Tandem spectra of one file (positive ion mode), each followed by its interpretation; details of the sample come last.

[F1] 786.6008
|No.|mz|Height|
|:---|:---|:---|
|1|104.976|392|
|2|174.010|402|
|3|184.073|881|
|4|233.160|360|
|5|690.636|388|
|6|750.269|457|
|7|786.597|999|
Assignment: Lipid: PC 36:2 (C44H84NO8P, [M+H]+). Retention 22.9 min. Energy setting: 21.
Fragment ions: 184.073 = C5H15NO4P+; 786.597 = precursor

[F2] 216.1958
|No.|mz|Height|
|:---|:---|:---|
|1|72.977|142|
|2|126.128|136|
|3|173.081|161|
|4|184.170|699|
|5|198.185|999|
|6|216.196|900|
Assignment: Ion C12H26NO2+, likely [M+H]+ of C12H25NO2; structure open. Confidence 0.91. Retention 22.9 min. Energy setting: 21.
Fragment ions: 126.128 = C8H16N+ (C4H10O2 lost); 184.170 = C11H22NO+ (CH4O lost); 198.185 = C12H24NO+ (H2O lost); 216.196 = precursor

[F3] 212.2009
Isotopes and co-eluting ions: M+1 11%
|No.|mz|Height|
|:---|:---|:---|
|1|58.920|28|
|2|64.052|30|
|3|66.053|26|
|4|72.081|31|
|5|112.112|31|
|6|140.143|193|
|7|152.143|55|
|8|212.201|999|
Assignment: Ion formula C13H26NO+; adduct and structure open. Confidence 0.98. Retention 23.0 min. Energy setting: 21.
Fragment ions: 72.081 = C4H10N+; 112.112 = C7H14N+; 140.143 = C9H18N+ (C4H8O lost); 152.143 = C10H18N+ (C3H8O lost); 212.201 = precursor

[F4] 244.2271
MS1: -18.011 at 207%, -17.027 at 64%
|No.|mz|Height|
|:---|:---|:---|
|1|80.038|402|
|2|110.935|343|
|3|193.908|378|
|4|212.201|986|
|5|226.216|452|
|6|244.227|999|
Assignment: Ion formula C14H30NO2+; adduct and structure open. Confidence 0.97. Retention 23.0 min. Energy setting: 21.
Fragment ions: 212.201 = C13H26NO+ (CH4O lost); 226.216 = C14H28NO+ (H2O lost); 244.227 = precursor

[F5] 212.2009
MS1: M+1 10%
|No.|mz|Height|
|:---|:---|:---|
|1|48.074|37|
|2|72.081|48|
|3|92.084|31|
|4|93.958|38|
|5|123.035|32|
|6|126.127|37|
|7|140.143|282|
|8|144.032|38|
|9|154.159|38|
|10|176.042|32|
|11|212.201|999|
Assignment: Ion formula C13H26NO+; adduct and structure open. Confidence 0.93. Retention 23.1 min. Energy setting: 21.
Fragment ions: 72.081 = C4H10N+; 126.127 = C8H16N+ (C5H10O lost); 140.143 = C9H18N+ (C4H8O lost); 154.159 = C10H20N+ (C3H6O lost); 212.201 = precursor

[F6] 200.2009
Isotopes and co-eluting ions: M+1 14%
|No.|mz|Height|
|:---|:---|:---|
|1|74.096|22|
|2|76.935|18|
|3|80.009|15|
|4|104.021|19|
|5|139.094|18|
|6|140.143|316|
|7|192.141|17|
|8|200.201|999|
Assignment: Ion formula C12H26NO+; adduct and structure open. Confidence 1.00. Retention 23.1 min. Energy setting: 21.
Fragment ions: 74.096 = C4H12N+; 140.143 = C9H18N+ (C3H8O lost); 200.201 = precursor

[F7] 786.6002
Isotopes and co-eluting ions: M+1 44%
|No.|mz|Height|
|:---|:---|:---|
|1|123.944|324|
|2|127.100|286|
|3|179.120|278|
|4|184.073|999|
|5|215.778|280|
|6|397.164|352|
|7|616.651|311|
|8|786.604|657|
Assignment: Fragments are those of a phosphatidylcholine. Mass fits PC 36:2, C44H84NO8P, as [M+H]+. Sum composition; the individual chains are not resolved. Retention 23.2 min. Energy setting: 21.
Fragment ions: 184.073 = C5H15NO4P+; 786.604 = precursor

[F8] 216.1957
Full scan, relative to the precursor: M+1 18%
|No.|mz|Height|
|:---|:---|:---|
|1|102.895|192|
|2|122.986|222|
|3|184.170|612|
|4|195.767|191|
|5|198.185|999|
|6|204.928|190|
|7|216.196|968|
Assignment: Ion formula C12H26NO2+; adduct and structure open. Confidence 0.96. Retention 23.2 min. Energy setting: 21.
Fragment ions: 184.170 = C11H22NO+ (CH4O lost); 198.185 = C12H24NO+ (H2O lost); 216.196 = precursor

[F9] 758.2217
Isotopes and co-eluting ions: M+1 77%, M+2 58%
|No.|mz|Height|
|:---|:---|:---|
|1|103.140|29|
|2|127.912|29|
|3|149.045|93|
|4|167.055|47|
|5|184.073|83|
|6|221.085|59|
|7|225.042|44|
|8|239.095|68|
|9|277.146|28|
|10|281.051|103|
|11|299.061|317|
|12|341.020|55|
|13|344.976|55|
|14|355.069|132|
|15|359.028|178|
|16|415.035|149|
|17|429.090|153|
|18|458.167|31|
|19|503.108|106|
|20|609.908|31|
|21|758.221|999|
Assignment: No annotation. Retention 23.4 min. Energy setting: 21.

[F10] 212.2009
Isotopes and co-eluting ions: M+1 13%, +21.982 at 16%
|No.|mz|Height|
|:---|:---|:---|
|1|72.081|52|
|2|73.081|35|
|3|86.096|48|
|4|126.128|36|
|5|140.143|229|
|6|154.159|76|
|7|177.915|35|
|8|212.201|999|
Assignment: Ion formula C13H26NO+; adduct and structure open. Confidence 1.00. Retention 23.6 min. Energy setting: 21.
Fragment ions: 72.081 = C4H10N+; 86.096 = C5H12N+; 126.128 = C8H16N+ (C5H10O lost); 140.143 = C9H18N+ (C4H8O lost); 154.159 = C10H20N+ (C3H6O lost); 212.201 = precursor

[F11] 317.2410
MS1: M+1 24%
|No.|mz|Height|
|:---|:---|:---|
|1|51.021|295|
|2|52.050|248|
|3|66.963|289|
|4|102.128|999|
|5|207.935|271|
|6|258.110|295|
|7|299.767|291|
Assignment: No confident match or formula. Retention 23.7 min. Energy setting: 21.

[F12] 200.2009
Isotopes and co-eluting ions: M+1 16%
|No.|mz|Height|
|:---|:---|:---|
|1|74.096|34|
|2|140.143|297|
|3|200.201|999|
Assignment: Ion formula C12H26NO+; adduct and structure open. Confidence 1.00. Retention 23.9 min. Energy setting: 21.
Fragment ions: 74.096 = C4H12N+; 140.143 = C9H18N+ (C3H8O lost); 200.201 = precursor

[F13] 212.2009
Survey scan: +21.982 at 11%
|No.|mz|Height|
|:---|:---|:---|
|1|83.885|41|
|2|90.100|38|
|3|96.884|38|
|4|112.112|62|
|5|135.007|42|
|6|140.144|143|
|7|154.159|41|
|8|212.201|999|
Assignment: Ion formula C13H26NO+; adduct and structure open. Confidence 0.95. Retention 23.9 min. Energy setting: 21.
Fragment ions: 112.112 = C7H14N+; 140.144 = C9H18N+ (C4H8O lost); 154.159 = C10H20N+ (C3H6O lost); 212.201 = precursor

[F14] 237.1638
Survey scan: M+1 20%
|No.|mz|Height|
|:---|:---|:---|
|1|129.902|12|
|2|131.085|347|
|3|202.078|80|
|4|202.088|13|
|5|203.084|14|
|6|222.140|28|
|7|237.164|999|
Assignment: Ion formula C18H21+; adduct and structure open. Confidence 0.99. Retention 24.1 min. Energy setting: 21.
Candidates, with the chance of each: 1,1-bis(3,5-dimethylphenyl)ethanol, Cc1cc(C)cc(C(C)(O)c2cc(C)cc(C)c2)c1 as [M+H-H2O]+ (8%); 4-[1-(3,4-dimethylphenyl)ethenyl]-1,2-dimethylbenzene, C=C(c1ccc(C)c(C)c1)c1ccc(C)c(C)c1 as [M+H]+ (5%); 1-[1-(3,5-dimethylphenyl)ethenyl]-3,5-dimethylbenzene, C=C(c1cc(C)cc(C)c1)c1cc(C)cc(C)c1 as [M+H]+ (4%); 1,1-bis(2,5-dimethylphenyl)ethanol, Cc1ccc(C)c(C(C)(O)c2cc(C)ccc2C)c1 as [M+H-H2O]+ (3%); something else (80%)
Fragment ions: 131.085 = C10H11+; 237.164 = precursor

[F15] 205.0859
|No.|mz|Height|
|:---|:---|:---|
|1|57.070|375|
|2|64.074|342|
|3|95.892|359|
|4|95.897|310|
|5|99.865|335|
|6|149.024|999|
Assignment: Ion formula C12H13O3+; adduct and structure open. Confidence 0.97. Retention 24.2 min. Energy setting: 21.
Candidates for C12H14O4 [M+H-H2O]+, with the chance of each: Diethyl phthalate, CCOC(=O)c1ccccc1C(=O)OCC (30%); Monobutyl phthalate, CCCCOC(=O)c1ccccc1C(=O)O (10%); something else (60%)
Fragment ions: 57.070 = C4H9+; 149.024 = C8H5O3+ (C4H8 lost)

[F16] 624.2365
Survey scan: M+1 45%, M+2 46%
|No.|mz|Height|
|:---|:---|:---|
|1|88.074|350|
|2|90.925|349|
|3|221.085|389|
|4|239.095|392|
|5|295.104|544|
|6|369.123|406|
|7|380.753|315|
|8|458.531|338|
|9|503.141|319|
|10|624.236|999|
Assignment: Unassigned. Retention 24.3 min. Energy setting: 21.

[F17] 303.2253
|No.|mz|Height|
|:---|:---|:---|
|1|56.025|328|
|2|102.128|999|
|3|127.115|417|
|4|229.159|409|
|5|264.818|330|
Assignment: Unassigned. Retention 24.4 min. Energy setting: 21.

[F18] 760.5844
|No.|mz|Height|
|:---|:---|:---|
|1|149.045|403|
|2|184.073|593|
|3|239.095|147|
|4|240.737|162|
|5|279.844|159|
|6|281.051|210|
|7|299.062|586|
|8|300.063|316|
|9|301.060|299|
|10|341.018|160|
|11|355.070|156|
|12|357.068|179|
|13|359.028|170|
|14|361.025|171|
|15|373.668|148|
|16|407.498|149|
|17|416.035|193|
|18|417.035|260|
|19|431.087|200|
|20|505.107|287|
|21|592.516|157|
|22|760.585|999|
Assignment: phosphatidylcholine; PC 34:1; C42H82NO8P; [M+H]+. Retention 24.4 min. Energy setting: 21.
Fragment ions: 149.045 = C5H9O5+; 184.073 = C5H15NO4P+; 239.095 = C15H13NO2+•; 760.585 = precursor

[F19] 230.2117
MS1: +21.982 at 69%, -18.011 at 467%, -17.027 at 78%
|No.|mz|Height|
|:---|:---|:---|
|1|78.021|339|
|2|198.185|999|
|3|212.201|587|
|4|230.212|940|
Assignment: Ion formula C13H28NO2+; adduct and structure open. Confidence 0.97. Retention 24.6 min. Energy setting: 21.
Fragment ions: 198.185 = C12H24NO+ (CH4O lost); 212.201 = C13H26NO+ (H2O lost); 230.212 = precursor

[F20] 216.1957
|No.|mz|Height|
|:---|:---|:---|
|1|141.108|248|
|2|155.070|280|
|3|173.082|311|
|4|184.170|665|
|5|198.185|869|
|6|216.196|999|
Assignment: Ion formula C12H26NO2+; adduct and structure open. Confidence 0.99. Retention 24.6 min. Energy setting: 21.
Fragment ions: 184.170 = C11H22NO+ (CH4O lost); 198.185 = C12H24NO+ (H2O lost); 216.196 = precursor

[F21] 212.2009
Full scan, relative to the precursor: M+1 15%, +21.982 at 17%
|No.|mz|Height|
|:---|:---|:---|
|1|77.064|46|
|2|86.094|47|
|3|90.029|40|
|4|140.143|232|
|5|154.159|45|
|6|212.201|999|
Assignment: Ion formula C13H26NO+; adduct and structure open. Confidence 0.97. Retention 24.8 min. Energy setting: 21.
Fragment ions: 140.143 = C9H18N+ (C4H8O lost); 154.159 = C10H20N+ (C3H6O lost); 212.201 = precursor

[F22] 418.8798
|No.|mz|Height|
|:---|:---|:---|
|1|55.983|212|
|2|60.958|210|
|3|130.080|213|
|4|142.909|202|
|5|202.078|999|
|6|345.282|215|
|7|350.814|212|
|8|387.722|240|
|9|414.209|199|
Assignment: No confident match or formula. Retention 25.0 min. Energy setting: 21.

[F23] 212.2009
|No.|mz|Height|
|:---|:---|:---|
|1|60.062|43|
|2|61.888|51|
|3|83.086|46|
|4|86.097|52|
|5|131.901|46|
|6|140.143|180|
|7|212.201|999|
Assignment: Ion C13H26NO+, likely [M+H]+ of C13H25NO; structure open. Confidence 0.96. Retention 25.1 min. Energy setting: 21.
Fragment ions: 83.086 = C6H11+; 86.097 = C5H12N+; 140.143 = C9H18N+ (C4H8O lost); 212.201 = precursor

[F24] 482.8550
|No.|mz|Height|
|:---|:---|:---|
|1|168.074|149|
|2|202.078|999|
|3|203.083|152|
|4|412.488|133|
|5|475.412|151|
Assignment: Unassigned. Retention 25.2 min. Energy setting: 21.

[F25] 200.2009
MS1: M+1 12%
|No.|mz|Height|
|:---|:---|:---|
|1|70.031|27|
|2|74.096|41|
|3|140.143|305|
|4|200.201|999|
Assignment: Ion formula C12H26NO+; adduct and structure open. Confidence 0.98. Retention 25.2 min. Energy setting: 21.
Fragment ions: 74.096 = C4H12N+; 140.143 = C9H18N+ (C3H8O lost); 200.201 = precursor

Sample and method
Species: Homo sapiens; human cytomegalovirus
MS platform: Thermo Orbitrap Exploris 240
Preparation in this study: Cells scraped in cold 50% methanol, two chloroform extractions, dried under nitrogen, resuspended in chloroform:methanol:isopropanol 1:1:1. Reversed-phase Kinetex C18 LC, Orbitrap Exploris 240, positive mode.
Run details: strain: primary human foreskin fibroblasts (HFF); method: positive mode, reversed phase C18; treatment: HCMV infection with vehicle (water); material: cultured primary fibroblast cells; time: 72 hours post infection
Data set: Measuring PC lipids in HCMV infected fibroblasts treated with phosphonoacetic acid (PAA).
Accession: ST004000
